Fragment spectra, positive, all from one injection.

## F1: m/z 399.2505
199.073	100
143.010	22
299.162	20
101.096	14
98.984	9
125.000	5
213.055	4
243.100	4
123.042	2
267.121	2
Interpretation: [M+H]+ of C18H39O7P. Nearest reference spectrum Tri(butoxyethyl)phosphate, O(CCCC)CCOP(=O)(OCCOCCCC)OCCOCCCC; the fit is partial, so an isomer is as likely. Elutes at 366 s.
Assigned peaks: m/z 299.162 C12H28O6P+; m/z 243.100 C8H20O6P+; m/z 199.073 C6H16O5P+; m/z 143.010 C2H8O5P+; m/z 125.000 C2H6O4P+

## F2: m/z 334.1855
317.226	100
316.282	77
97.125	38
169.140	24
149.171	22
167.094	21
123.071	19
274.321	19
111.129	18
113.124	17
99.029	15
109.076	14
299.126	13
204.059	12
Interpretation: No annotation. Elutes at 875 s.

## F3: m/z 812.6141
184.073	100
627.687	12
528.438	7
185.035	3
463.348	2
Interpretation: Fragments are those of a phosphatidylcholine. Mass fits PC 38:3, C46H86NO8P, as [M+H]+. Only the total of carbons and double bonds is known. Elutes at 1279 s.
Assigned peaks: m/z 184.073 C5H15NO4P+

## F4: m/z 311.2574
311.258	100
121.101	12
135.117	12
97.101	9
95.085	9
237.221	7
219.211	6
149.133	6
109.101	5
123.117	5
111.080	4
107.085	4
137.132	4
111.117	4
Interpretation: The ion is C19H35O3+. Elutes at 1346 s.
Assigned peaks: m/z 311.258 C19H35O3+ precursor; m/z 237.221 C16H29O+ (C3H6O2 lost); m/z 219.211 C16H27+ (C3H8O3 lost); m/z 149.133 C11H17+; m/z 137.132 C10H17+; m/z 135.117 C10H15+; m/z 123.117 C9H15+; m/z 121.101 C9H13+; m/z 111.117 C8H15+; m/z 111.080 C7H11O+; m/z 109.101 C8H13+; m/z 107.085 C8H11+; m/z 97.101 C7H13+; m/z 95.085 C7H11+

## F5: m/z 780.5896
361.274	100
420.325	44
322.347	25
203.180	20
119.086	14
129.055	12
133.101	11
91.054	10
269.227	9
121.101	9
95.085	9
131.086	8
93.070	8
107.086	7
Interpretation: The ion is C45H83NO7P+. Class: Glycerophospholipids. Elutes at 1393 s.
Assigned peaks: m/z 420.325 C22H47NO4P+; m/z 361.274 C23H37O3+; m/z 322.347 C22H44N+; m/z 269.227 C20H29+; m/z 203.180 C15H23+; m/z 133.101 C10H13+; m/z 131.086 C10H11+; m/z 129.055 C6H9O3+; m/z 121.101 C9H13+; m/z 119.086 C9H11+; m/z 107.086 C8H11+; m/z 95.085 C7H11+; m/z 93.070 C7H9+; m/z 91.054 C7H7+

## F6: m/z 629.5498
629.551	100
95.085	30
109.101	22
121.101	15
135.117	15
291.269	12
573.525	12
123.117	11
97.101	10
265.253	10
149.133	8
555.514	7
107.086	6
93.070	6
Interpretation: Ion formula probably C41H73O4+. Elutes at 1419 s.
Assigned peaks: m/z 629.551 C41H73O4+ precursor; m/z 573.525 C38H69O3+ (C3H4O lost); m/z 555.514 C38H67O2+ (C3H6O2 lost); m/z 291.269 C20H35O+; m/z 265.253 C18H33O+; m/z 149.133 C11H17+; m/z 135.117 C10H15+; m/z 123.117 C9H15+; m/z 121.101 C9H13+; m/z 109.101 C8H13+; m/z 107.086 C8H11+; m/z 97.101 C7H13+; m/z 95.085 C7H11+; m/z 93.070 C7H9+

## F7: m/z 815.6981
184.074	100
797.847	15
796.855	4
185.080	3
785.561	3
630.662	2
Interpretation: Level 3: SM 42:1;O2 | C47H95N2O6P | [M+H]+. Sum composition; the individual chains are not resolved. Elutes at 1435 s.
Assigned peaks: m/z 184.074 C5H15NO4P+

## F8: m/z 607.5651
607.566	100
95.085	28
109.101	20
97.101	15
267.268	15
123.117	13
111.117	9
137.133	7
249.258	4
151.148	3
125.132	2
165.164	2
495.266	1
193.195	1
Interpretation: The ion is C39H75O4+. Class: Glycerolipids. Elutes at 1510 s.
Assigned peaks: m/z 607.566 C39H75O4+ precursor; m/z 267.268 C18H35O+; m/z 249.258 C18H33+; m/z 165.164 C12H21+; m/z 151.148 C11H19+; m/z 137.133 C10H17+; m/z 125.132 C9H17+; m/z 123.117 C9H15+; m/z 111.117 C8H15+; m/z 109.101 C8H13+; m/z 97.101 C7H13+; m/z 95.085 C7H11+

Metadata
Source: Homo sapiens
Instrument: LTQ Orbitrap Velos
Preparation in this study: Lipids extracted from cell monolayers by chloroform/methanol (MPLEx); lipid phase analysed by LC-MS/MS on an LTQ Orbitrap Velos, positive mode.
Run details: method: lipidomics LC-MS/MS positive mode, LTQ Orbitrap Velos; time: 24 h; treatment: mock infection (no virus); extract: chloroform/methanol lipid phase (MPLEx); material: hepatocarcinoma cell line cells
Study: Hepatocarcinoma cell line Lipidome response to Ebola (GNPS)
